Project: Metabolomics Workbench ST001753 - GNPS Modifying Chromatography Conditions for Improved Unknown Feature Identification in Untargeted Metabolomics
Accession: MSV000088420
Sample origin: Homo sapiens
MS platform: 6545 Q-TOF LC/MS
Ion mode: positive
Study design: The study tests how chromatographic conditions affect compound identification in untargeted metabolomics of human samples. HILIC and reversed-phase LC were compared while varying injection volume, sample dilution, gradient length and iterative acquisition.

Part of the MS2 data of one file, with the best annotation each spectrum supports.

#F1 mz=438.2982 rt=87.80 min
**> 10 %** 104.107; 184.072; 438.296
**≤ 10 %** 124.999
C21H45NO6P+; most likely C21H44NO6P as [M+H]+. No structure assigned. Confidence 0.93.
Peak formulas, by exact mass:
  104.107: C5H14NO+
  124.999: C2H6O4P+
  184.072: C5H15NO4P+
  438.296: C21H45NO6P+ precursor

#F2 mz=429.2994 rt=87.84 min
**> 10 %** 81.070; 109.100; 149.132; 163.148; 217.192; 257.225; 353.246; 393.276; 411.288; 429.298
Best ion formula, uncertain: C27H41O4+. Confidence 0.90.
Peak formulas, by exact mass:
  81.070: C6H9+
  109.100: C8H13+
  149.132: C11H17+
  163.148: C12H19+
  257.225: C19H29+
  353.246: C24H33O2+
  393.276: C27H37O2+
  411.288: C27H39O3+
  429.298: C27H41O4+ precursor

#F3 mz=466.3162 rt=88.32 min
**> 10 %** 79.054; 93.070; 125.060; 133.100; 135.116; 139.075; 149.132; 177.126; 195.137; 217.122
Ion formula C26H44NO6+; adduct and structure open. Confidence 0.91.
Peak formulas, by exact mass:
  79.054: C6H7+
  93.070: C7H9+
  125.060: C7H9O2+
  133.100: C10H13+
  135.116: C10H15+
  139.075: C8H11O2+
  149.132: C11H17+
  177.126: C12H17O+
  195.137: C12H19O2+
  217.122: C14H17O2+

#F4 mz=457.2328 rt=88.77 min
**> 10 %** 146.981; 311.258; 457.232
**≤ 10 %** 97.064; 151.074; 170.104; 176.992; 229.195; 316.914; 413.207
Ion formula C21H39NaO7P+; adduct and structure open. Another ion of the same compound would help confirm this. Confidence 0.97.
Peak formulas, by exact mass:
  97.064: C6H9O+
  146.981: C2H5NaO4P+
  151.074: C9H11O2+
  176.992: C3H7NaO5P+
  229.195: C17H25+
  311.258: C19H35O3+
  457.232: C21H39NaO7P+ precursor

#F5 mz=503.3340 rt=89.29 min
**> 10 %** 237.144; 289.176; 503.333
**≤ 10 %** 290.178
C28H48NaO6+; most likely C28H48O6 as [M+Na]+. No structure assigned. Confidence 0.99.
Peak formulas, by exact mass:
  289.176: C16H26NaO3+
  503.333: C28H48NaO6+ precursor

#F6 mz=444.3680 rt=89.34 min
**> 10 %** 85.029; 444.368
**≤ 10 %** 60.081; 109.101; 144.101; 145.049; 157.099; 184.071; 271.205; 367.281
CAR 18:0;O, C25H49NO5, [M+H]+; acylcarnitine by its class-specific fragments.
Peak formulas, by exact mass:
  60.081: C3H10N+
  85.029: C4H5O2+
  109.101: C8H13+
  144.101: C7H14NO2+
  145.049: C6H9O4+
  444.368: C25H50NO5+ precursor

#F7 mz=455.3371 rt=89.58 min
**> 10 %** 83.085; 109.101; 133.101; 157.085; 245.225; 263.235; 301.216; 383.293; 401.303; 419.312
Formula C26H46O6 ([M+H]+), rings plus double bonds: 4. No structure assigned.
Peak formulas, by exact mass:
  83.085: C6H11+
  109.101: C8H13+
  133.101: C10H13+
  157.085: C8H13O3+
  245.225: C18H29+
  263.235: C18H31O+
  383.293: C26H39O2+
  401.303: C26H41O3+

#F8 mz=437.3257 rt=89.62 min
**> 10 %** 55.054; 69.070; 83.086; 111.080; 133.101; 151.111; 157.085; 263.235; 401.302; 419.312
Best ion formula, uncertain: C26H45O5+. Confidence 0.69.
Peak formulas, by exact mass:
  55.054: C4H7+
  69.070: C5H9+
  83.086: C6H11+
  111.080: C7H11O+
  133.101: C10H13+
  151.111: C10H15O+
  157.085: C8H13O3+
  263.235: C18H31O+
